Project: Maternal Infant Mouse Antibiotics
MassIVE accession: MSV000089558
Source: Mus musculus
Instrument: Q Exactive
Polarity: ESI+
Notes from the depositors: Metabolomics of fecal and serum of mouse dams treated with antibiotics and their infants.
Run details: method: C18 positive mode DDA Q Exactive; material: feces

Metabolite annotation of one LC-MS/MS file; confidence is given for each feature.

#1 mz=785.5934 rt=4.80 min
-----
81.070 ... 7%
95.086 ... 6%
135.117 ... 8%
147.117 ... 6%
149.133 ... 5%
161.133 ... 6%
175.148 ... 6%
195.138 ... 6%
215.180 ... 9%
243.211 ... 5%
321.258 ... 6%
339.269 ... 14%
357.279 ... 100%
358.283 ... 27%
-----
The ion is C48H81O8+.
Chance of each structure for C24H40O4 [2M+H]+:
  0.30 Deoxycholic acid, CC(CCC(=O)O)C1CCC2C3CCC4CC(O)CCC4(C)C3CC(O)C12C
  0.13 ChenoDeoxyCholic acid, CC(CCC(=O)O)C1CCC2C3C(O)CC4CC(O)CCC4(C)C3CCC12C
  0.05 Hyodeoxycholic acid, CC(CCC(=O)O)C1CCC2C3CC(O)C4CC(O)CCC4(C)C3CCC12C
  0.04 CC(CCC(=O)O)C1CCC2C3CCC4CC(O)CCC4(C)C3C(O)CC12C
  0.03 1beta,3alpha-Dihydroxy-5beta-cholan-24-oic Acid, CC(CCC(=O)O)C1CCC2C3CCC4CC(O)CC(O)C4(C)C3CCC12C
  0.45 not listed
Peak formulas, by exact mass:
  81.070 C6H9+
  95.086 C7H11+
  135.117 C10H15+
  147.117 C11H15+
  149.133 C11H17+
  161.133 C12H17+
  175.148 C13H19+
  195.138 C12H19O2+
  215.180 C16H23+
  243.211 C18H27+
  321.258 C24H33+
  339.269 C24H35O+
  357.279 C24H37O2+

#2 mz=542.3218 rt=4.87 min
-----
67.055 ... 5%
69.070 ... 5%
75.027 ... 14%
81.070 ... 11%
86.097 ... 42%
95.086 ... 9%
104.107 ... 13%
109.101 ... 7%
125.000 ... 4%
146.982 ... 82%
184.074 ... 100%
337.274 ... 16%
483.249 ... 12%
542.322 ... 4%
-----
The ion is C26H50NNaO7P+.
Peak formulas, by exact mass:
  67.055 C5H7+
  69.070 C5H9+
  81.070 C6H9+
  86.097 C5H12N+
  95.086 C7H11+
  104.107 C5H14NO+
  109.101 C8H13+
  146.982 C2H5NaO4P+
  337.274 C21H37O3+
  483.249 C23H41NaO7P+ (C3H9N lost)
  542.322 C26H50NNaO7P+ precursor

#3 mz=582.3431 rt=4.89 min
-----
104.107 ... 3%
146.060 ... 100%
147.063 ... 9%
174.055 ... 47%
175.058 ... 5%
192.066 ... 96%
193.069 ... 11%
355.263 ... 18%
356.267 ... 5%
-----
Likely formula C34H47NO7 ([M+H]+, ion C34H48NO7+).
Chance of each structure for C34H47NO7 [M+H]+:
  0.17 CC(CCC(=O)O)C1CCC2C3C(O)CC4CC(OC(=O)CC5C(=O)Nc6ccccc65)CCC4(C)C3CC(O)C12C (in silico)
  0.83 not listed
Peak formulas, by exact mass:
  146.060 C9H8NO+
  174.055 C10H8NO2+
  192.066 C10H10NO3+
  355.263 C24H35O2+

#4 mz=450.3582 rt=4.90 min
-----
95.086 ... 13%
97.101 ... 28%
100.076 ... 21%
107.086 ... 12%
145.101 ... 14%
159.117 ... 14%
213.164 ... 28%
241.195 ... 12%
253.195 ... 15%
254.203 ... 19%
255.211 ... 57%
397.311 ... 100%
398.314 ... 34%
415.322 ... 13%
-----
The ion is C27H48NO4+.
Peak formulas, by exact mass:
  95.086 C7H11+
  97.101 C7H13+
  107.086 C8H11+
  145.101 C11H13+
  159.117 C12H15+
  213.164 C16H21+
  241.195 C18H25+
  397.311 C27H41O2+ (2 H2O + NH3 lost)
  415.322 C27H43O3+ (H2O + NH3 lost)

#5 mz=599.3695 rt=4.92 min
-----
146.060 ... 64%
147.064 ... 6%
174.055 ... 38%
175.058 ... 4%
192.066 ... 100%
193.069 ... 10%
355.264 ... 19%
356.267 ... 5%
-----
Likely formula C34H47NO7 ([M+NH4]+, ion C34H51N2O7+). Class: Steroids and steroid derivatives.
Chance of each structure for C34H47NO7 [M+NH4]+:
  0.15 CC(CCC(=O)O)C1CCC2C3C(O)CC4CC(OC(=O)CC5C(=O)Nc6ccccc65)CCC4(C)C3CC(O)C12C (in silico)
  0.85 not listed
Peak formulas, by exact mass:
  146.060 C9H8NO+
  174.055 C10H8NO2+
  192.066 C10H10NO3+
  355.264 C24H35O2+

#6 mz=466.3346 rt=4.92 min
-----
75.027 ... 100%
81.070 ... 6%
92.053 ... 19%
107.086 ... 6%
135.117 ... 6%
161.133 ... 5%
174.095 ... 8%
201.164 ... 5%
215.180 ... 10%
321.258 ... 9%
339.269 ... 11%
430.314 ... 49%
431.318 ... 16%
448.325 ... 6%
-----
Likely formula C27H47NO3S ([M+H]+, ion C27H48NO3S+).
Chance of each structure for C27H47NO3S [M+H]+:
  0.43 CSCCNC(=O)CCC(C)C1CCC2C3CCC4CC(O)CCC4(C)C3CC(O)C12C
  0.19 CSCCNC(=O)CCC(C)C1CCC2C3C(O)CC4CC(O)CCC4(C)C3CCC12C
  0.38 not listed
Peak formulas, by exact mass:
  75.027 C3H7S+
  81.070 C6H9+
  92.053 C3H10NS+
  107.086 C8H11+
  135.117 C10H15+
  161.133 C12H17+
  174.095 C8H16NOS+
  201.164 C15H21+
  215.180 C16H23+
  321.258 C24H33+
  339.269 C24H35O+
  430.314 C27H44NOS+ (2 H2O lost)
  448.325 C27H46NO2S+ (H2O lost)

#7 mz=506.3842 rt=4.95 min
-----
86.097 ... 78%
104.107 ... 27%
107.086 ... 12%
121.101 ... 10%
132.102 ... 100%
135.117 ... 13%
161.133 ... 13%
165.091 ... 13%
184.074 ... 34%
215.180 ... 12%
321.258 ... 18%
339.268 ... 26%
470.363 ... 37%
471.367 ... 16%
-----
Formula C30H51NO5, ion [M+H]+. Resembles Ile-CDCA (CCC(C)C(NC(=O)CCC(C)C1CCC2C3C(O)CC4CC(O)CCC4(C)C3CCC12C)C(=O)O) but not peak for peak; possibly an isomer. Ambiguous: Leucine conjugated chenodeoxycholic acid (CC(C)CC(NC(=O)CCC(C)C1CCC2C3C(O)CC4CC(O)CCC4(C)C3CCC12C)C(=O)O) fits too.
Peak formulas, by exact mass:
  86.097 C5H12N+
  107.086 C8H11+
  132.102 C6H14NO2+
  135.117 C10H15+
  161.133 C12H17+
  215.180 C16H23+
  470.363 C30H48NO3+ (2 H2O lost)

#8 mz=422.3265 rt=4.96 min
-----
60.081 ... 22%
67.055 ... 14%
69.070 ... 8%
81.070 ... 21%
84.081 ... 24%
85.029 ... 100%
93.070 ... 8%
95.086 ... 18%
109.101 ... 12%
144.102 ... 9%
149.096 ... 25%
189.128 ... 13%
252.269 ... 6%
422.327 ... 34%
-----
The ion is C25H44NO4+.
Peak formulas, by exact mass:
  60.081 C3H10N+
  67.055 C5H7+
  69.070 C5H9+
  81.070 C6H9+
  84.081 C5H10N+
  85.029 C4H5O2+
  93.070 C7H9+
  95.086 C7H11+
  109.101 C8H13+
  144.102 C7H14NO2+
  149.096 C10H13O+
  189.128 C13H17O+
  252.269 C17H34N+
  422.327 C25H44NO4+ precursor

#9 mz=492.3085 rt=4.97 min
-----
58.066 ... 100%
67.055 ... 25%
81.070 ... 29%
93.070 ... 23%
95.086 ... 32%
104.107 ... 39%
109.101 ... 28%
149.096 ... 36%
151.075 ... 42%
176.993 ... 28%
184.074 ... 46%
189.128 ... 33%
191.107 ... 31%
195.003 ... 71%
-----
Level 3: LPC 16:2 | C24H46NO7P | [M+H]+. Double-bond position and branching are not determined.
Peak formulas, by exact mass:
  58.066 C3H8N+
  67.055 C5H7+
  81.070 C6H9+
  93.070 C7H9+
  95.086 C7H11+
  104.107 C5H14NO+
  109.101 C8H13+
  149.096 C10H13O+
  151.075 C9H11O2+
  184.074 C5H15NO4P+
  189.128 C13H17O+
  191.107 C12H15O2+

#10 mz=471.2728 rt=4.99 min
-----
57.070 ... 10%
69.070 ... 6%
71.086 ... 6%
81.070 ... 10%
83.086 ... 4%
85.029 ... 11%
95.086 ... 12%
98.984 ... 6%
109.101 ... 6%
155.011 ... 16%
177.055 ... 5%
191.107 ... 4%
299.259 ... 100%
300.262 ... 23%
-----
[M+H]+ of LPG 15:0, C21H43O9P.
Peak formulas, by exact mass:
  57.070 C4H9+
  69.070 C5H9+
  71.086 C5H11+
  81.070 C6H9+
  83.086 C6H11+
  85.029 C4H5O2+
  95.086 C7H11+
  98.984 H4O4P+
  109.101 C8H13+
  155.011 C3H8O5P+
  177.055 C10H9O3+
  191.107 C12H15O2+
  299.259 C18H35O3+

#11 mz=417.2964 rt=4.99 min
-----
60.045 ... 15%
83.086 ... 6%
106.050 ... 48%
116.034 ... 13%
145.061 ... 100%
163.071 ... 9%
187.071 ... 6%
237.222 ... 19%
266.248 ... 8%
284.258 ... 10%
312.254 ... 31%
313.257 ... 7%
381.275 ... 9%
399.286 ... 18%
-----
Likely formula C21H40N2O6 ([M+H]+, ion C21H41N2O6+).
Chance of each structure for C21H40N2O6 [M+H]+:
  0.15 CCCCCCCCCCCCCC(O)CC(=O)NCC(=O)NC(CO)C(=O)O (in silico)
  0.06 CC(C)CCCCCCCCCCC(O)CC(=O)NCC(=O)NC(CO)C(=O)O (in silico)
  0.79 not listed
Peak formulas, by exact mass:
  60.045 C2H6NO+
  83.086 C6H11+
  106.050 C3H8NO3+
  116.034 C4H6NO3+
  145.061 C5H9N2O3+
  163.071 C5H11N2O4+
  187.071 C7H11N2O4+
  237.222 C16H29O+
  266.248 C17H32NO+
  284.258 C17H34NO2+
  312.254 C18H34NO3+
  381.275 C21H37N2O4+ (2 H2O lost)
  399.286 C21H39N2O5+ (H2O lost)

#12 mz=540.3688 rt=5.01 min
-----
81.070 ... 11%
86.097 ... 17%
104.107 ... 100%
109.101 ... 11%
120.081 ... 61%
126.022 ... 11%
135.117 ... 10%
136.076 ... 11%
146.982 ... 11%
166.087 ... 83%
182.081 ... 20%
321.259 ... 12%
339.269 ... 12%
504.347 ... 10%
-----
Level 3: C33H49NO5 | [M+H]+ | Phenylalanine conjugated chenodeoxycholic acid or isomer | C1CC(C(C)CCC(=O)NC(Cc2ccccc2)C(=O)O)C2(C)CCC3C(C(O)CC4CC(O)CCC43C)C12.
Peak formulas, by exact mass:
  81.070 C6H9+
  104.107 C5H14NO+
  109.101 C8H13+
  120.081 C8H10N+
  135.117 C10H15+
  136.076 C8H10NO+
  166.087 C9H12NO2+
  182.081 C9H12NO3+
  321.259 C24H33+
  339.269 C24H35O+
  504.347 C33H46NO3+ (2 H2O lost)

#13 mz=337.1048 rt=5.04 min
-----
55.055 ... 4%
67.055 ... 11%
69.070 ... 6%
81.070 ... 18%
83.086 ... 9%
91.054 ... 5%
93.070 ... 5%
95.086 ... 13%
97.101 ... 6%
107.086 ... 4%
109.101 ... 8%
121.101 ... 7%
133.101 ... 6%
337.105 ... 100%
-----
Likely formula C18H18O5 ([M+Na]+, ion C18H18NaO5+).
Peak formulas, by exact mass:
  55.055 C4H7+
  67.055 C5H7+
  69.070 C5H9+
  81.070 C6H9+
  83.086 C6H11+
  91.054 C7H7+
  93.070 C7H9+
  95.086 C7H11+
  97.101 C7H13+
  107.086 C8H11+
  109.101 C8H13+
  133.101 C10H13+
  337.105 C18H18NaO5+ precursor

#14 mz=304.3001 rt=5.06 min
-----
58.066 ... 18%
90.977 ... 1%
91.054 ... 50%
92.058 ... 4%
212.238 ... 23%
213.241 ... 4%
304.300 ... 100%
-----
The ion is C21H38N+.
Peak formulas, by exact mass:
  58.066 C3H8N+
  91.054 C7H7+
  212.238 C14H30N+ (C7H8 lost)
  304.300 C21H38N+ precursor

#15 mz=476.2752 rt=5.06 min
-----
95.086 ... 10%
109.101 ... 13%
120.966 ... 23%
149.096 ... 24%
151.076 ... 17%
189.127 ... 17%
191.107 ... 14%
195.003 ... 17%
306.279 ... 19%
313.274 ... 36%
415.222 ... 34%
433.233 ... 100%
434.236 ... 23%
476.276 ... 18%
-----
C21H44NO7P, [M+Na]+: LPE 16:0 or an isomer (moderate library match).
Peak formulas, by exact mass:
  95.086 C7H11+
  109.101 C8H13+
  195.003 C3H9NaO6P+
  313.274 C19H37O3+
  415.222 C19H37NaO6P+ (C2H7NO lost)
  433.233 C19H39NaO7P+ (C2H5N lost)
  476.276 C21H44NNaO7P+ precursor

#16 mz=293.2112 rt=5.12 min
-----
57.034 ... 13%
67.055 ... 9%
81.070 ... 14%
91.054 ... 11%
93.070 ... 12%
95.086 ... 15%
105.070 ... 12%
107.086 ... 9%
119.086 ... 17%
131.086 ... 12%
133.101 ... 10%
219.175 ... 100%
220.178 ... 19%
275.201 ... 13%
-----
The ion is C18H29O3+.
Peak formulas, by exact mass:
  57.034 C3H5O+
  67.055 C5H7+
  81.070 C6H9+
  91.054 C7H7+
  93.070 C7H9+
  95.086 C7H11+
  105.070 C8H9+
  107.086 C8H11+
  119.086 C9H11+
  131.086 C10H11+
  133.101 C10H13+
  219.175 C15H23O+ (C3H6O2 lost)
  275.201 C18H27O2+ (H2O lost)

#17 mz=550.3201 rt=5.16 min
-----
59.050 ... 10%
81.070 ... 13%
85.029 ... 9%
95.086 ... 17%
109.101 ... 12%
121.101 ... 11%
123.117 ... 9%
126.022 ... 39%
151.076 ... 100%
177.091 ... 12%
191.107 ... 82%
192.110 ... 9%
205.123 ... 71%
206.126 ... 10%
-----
Likely formula C30H47NO6S ([M+H]+, ion C30H48NO6S+).
Peak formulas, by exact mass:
  59.050 C3H7O+
  81.070 C6H9+
  85.029 C4H5O2+
  95.086 C7H11+
  109.101 C8H13+
  123.117 C9H15+
  126.022 C2H8NO3S+
  151.076 C9H11O2+
  177.091 C11H13O2+
  191.107 C12H15O2+
  205.123 C13H17O2+

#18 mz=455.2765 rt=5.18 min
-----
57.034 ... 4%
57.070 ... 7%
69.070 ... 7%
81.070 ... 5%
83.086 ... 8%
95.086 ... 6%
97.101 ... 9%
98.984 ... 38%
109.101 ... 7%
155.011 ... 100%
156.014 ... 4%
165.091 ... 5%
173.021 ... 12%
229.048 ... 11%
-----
The ion is C21H44O8P+.
Peak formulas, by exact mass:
  57.034 C3H5O+
  57.070 C4H9+
  69.070 C5H9+
  81.070 C6H9+
  83.086 C6H11+
  95.086 C7H11+
  97.101 C7H13+
  98.984 H4O4P+
  109.101 C8H13+
  155.011 C3H8O5P+
  165.091 C10H13O2+
  173.021 C3H10O6P+
  229.048 C6H14O7P+

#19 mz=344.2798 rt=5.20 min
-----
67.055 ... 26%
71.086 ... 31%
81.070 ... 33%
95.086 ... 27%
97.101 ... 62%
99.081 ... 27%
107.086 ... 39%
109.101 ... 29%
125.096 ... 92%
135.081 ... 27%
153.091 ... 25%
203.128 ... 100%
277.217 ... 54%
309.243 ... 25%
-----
The ion is C19H38NO4+. Class: Fatty Acyls.
Peak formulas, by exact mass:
  67.055 C5H7+
  71.086 C5H11+
  81.070 C6H9+
  95.086 C7H11+
  97.101 C7H13+
  99.081 C6H11O+
  107.086 C8H11+
  109.101 C8H13+
  125.096 C8H13O+
  135.081 C9H11O+
  153.091 C9H13O2+
  203.128 C10H19O4+
  277.217 C18H29O2+ (CH9NO2 lost)
  309.243 C19H33O3+ (H2O + NH3 lost)

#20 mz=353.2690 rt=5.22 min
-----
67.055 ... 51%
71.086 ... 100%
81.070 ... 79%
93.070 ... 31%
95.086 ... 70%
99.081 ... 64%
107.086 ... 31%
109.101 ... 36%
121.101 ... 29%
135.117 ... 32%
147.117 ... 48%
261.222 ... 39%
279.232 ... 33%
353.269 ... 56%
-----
The ion is C21H37O4+.
Peak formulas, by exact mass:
  67.055 C5H7+
  71.086 C5H11+
  81.070 C6H9+
  93.070 C7H9+
  95.086 C7H11+
  99.081 C6H11O+
  107.086 C8H11+
  109.101 C8H13+
  135.117 C10H15+
  147.117 C11H15+
  261.222 C18H29O+ (C3H8O3 lost)
  279.232 C18H31O2+ (C3H6O2 lost)
  353.269 C21H37O4+ precursor

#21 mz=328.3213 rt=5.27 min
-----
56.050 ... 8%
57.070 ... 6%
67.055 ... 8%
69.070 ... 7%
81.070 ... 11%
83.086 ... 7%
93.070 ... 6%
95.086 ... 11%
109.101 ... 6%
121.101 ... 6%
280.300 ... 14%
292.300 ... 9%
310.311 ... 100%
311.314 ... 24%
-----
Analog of SPB 17:1;O2; mass difference +42.0470, +C3H6. That gives C20H41NO2 ([M+H]+). Reads as C3H6 more (longer chain). The link is tentative.
Peak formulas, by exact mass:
  56.050 C3H6N+
  57.070 C4H9+
  67.055 C5H7+
  69.070 C5H9+
  81.070 C6H9+
  83.086 C6H11+
  93.070 C7H9+
  95.086 C7H11+
  109.101 C8H13+
  280.300 C19H38N+ (CH4O2 lost)
  292.300 C20H38N+ (2 H2O lost)
  310.311 C20H40NO+ (H2O lost)

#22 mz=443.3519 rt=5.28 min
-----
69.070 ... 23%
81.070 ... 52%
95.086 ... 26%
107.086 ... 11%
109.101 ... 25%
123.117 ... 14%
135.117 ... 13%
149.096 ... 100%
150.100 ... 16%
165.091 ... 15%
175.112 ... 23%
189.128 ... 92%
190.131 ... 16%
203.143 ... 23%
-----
The ion is C29H47O3+.
Peak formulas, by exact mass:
  69.070 C5H9+
  81.070 C6H9+
  95.086 C7H11+
  107.086 C8H11+
  109.101 C8H13+
  123.117 C9H15+
  135.117 C10H15+
  149.096 C10H13O+
  165.091 C10H13O2+
  175.112 C12H15O+
  189.128 C13H17O+
  203.143 C14H19O+

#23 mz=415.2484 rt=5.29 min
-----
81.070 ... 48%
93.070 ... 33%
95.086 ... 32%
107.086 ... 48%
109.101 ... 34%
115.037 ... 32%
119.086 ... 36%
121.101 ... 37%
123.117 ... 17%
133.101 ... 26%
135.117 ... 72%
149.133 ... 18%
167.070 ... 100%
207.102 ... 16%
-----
The ion is C25H35O5+.
Peak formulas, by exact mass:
  81.070 C6H9+
  93.070 C7H9+
  95.086 C7H11+
  107.086 C8H11+
  109.101 C8H13+
  119.086 C9H11+
  123.117 C9H15+
  133.101 C10H13+
  135.117 C10H15+
  149.133 C11H17+
  167.070 C9H11O3+
  207.102 C12H15O3+

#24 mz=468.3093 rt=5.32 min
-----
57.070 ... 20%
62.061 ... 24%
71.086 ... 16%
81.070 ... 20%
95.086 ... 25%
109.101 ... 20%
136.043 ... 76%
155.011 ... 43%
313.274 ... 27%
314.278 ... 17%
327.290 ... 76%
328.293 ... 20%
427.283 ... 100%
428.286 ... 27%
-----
The ion is C22H47NO7P+.
Peak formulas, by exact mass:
  57.070 C4H9+
  62.061 C2H8NO+
  71.086 C5H11+
  81.070 C6H9+
  95.086 C7H11+
  109.101 C8H13+
  155.011 C3H8O5P+
  313.274 C19H37O3+
  327.290 C20H39O3+
  427.283 C20H44O7P+ (C2H3N lost)

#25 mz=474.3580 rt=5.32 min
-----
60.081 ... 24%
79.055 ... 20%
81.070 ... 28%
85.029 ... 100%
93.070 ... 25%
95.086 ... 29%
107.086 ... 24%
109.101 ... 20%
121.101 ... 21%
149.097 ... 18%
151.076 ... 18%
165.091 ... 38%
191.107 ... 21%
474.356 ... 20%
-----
The ion is C29H48NO4+.
Peak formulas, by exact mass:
  60.081 C3H10N+
  79.055 C6H7+
  81.070 C6H9+
  85.029 C4H5O2+
  93.070 C7H9+
  95.086 C7H11+
  107.086 C8H11+
  109.101 C8H13+
  149.097 C10H13O+
  151.076 C9H11O2+
  165.091 C10H13O2+
  191.107 C12H15O2+
  474.356 C29H48NO4+ precursor

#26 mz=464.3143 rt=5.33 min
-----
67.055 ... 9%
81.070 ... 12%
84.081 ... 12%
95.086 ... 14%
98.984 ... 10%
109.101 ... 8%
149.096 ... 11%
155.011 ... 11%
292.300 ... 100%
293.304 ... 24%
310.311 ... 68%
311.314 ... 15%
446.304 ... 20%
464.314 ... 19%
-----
Likely formula C23H46NO6P ([M+H]+, ion C23H47NO6P+).
Chance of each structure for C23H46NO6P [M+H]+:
  0.13 CCCCCC=CCC=CCCCCCCCCNCCOP(=O)(O)OCC(O)CO (in silico)
  0.87 not listed
Peak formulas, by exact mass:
  67.055 C5H7+
  81.070 C6H9+
  84.081 C5H10N+
  95.086 C7H11+
  98.984 H4O4P+
  109.101 C8H13+
  149.096 C10H13O+
  155.011 C3H8O5P+
  292.300 C20H38N+
  310.311 C20H40NO+
  446.304 C23H45NO5P+ (H2O lost)
  464.314 C23H47NO6P+ precursor

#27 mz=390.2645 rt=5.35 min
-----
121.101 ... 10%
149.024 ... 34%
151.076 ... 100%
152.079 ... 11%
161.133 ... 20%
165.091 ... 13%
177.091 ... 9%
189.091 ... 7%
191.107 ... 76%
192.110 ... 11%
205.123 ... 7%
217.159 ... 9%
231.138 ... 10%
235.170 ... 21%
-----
The ion is C23H36NO4+.
Peak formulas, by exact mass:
  149.024 C8H5O3+
  151.076 C9H11O2+
  161.133 C12H17+
  165.091 C10H13O2+
  177.091 C11H13O2+
  189.091 C12H13O2+
  191.107 C12H15O2+
  205.123 C13H17O2+
  217.159 C15H21O+
  231.138 C15H19O2+
  235.170 C15H23O2+

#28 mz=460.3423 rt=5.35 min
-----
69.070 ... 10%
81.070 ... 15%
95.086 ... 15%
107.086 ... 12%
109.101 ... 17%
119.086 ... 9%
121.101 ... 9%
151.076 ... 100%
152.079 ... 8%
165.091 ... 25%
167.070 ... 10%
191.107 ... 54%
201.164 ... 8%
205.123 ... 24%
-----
The ion is C28H46NO4+.
Peak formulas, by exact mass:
  69.070 C5H9+
  81.070 C6H9+
  95.086 C7H11+
  107.086 C8H11+
  109.101 C8H13+
  119.086 C9H11+
  151.076 C9H11O2+
  165.091 C10H13O2+
  167.070 C9H11O3+
  191.107 C12H15O2+
  201.164 C15H21+
  205.123 C13H17O2+

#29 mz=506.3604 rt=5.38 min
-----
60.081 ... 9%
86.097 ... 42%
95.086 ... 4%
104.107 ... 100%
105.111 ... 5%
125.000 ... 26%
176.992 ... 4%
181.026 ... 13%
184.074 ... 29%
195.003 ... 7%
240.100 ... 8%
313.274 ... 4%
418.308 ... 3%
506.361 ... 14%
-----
Likely formula C26H52NO6P ([M+H]+, ion C26H53NO6P+).
Peak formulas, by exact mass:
  60.081 C3H10N+
  86.097 C5H12N+
  104.107 C5H14NO+
  125.000 C2H6O4P+
  181.026 C5H10O5P+
  184.074 C5H15NO4P+
  240.100 C8H19NO5P+
  313.274 C19H37O3+
  506.361 C26H53NO6P+ precursor

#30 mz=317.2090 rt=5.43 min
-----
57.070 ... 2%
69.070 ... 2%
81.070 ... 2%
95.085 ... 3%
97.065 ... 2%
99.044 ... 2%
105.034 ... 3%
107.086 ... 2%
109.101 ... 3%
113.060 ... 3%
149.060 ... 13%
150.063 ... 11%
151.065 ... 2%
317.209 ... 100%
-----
The ion is C18H30NaO3+. Another ion of the same compound would help confirm this.
Peak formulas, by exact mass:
  57.070 C4H9+
  69.070 C5H9+
  81.070 C6H9+
  95.085 C7H11+
  97.065 C6H9O+
  99.044 C5H7O2+
  105.034 C7H5O+
  107.086 C8H11+
  109.101 C8H13+
  113.060 C6H9O2+
  149.060 C9H9O2+
  317.209 C18H30NaO3+ precursor

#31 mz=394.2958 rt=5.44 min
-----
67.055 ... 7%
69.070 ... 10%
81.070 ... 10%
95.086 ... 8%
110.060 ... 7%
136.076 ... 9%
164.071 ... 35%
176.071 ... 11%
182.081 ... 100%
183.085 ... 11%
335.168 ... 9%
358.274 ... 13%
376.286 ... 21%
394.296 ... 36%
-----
The ion is C23H40NO4+.
Peak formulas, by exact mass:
  67.055 C5H7+
  69.070 C5H9+
  81.070 C6H9+
  95.086 C7H11+
  110.060 C6H8NO+
  136.076 C8H10NO+
  164.071 C9H10NO2+
  176.071 C10H10NO2+
  182.081 C9H12NO3+
  358.274 C23H36NO2+ (2 H2O lost)
  376.286 C23H38NO3+ (H2O lost)
  394.296 C23H40NO4+ precursor

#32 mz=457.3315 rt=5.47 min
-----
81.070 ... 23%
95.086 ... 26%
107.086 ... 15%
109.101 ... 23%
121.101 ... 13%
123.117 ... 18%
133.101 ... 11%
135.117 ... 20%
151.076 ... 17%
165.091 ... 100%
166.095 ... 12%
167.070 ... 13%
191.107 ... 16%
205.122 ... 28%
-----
The ion is C29H45O4+.
Peak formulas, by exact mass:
  81.070 C6H9+
  95.086 C7H11+
  107.086 C8H11+
  109.101 C8H13+
  123.117 C9H15+
  133.101 C10H13+
  135.117 C10H15+
  151.076 C9H11O2+
  165.091 C10H13O2+
  167.070 C9H11O3+
  191.107 C12H15O2+
  205.122 C13H17O2+

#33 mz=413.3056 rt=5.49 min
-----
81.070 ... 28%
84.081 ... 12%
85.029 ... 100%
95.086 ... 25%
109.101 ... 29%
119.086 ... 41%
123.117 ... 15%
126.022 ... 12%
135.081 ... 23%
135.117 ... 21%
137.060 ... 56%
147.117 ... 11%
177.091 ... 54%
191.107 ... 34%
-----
Precursor ion composition C27H41O3+; no structure assigned.
Peak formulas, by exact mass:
  81.070 C6H9+
  85.029 C4H5O2+
  95.086 C7H11+
  109.101 C8H13+
  119.086 C9H11+
  123.117 C9H15+
  135.081 C9H11O+
  135.117 C10H15+
  137.060 C8H9O2+
  147.117 C11H15+
  177.091 C11H13O2+
  191.107 C12H15O2+
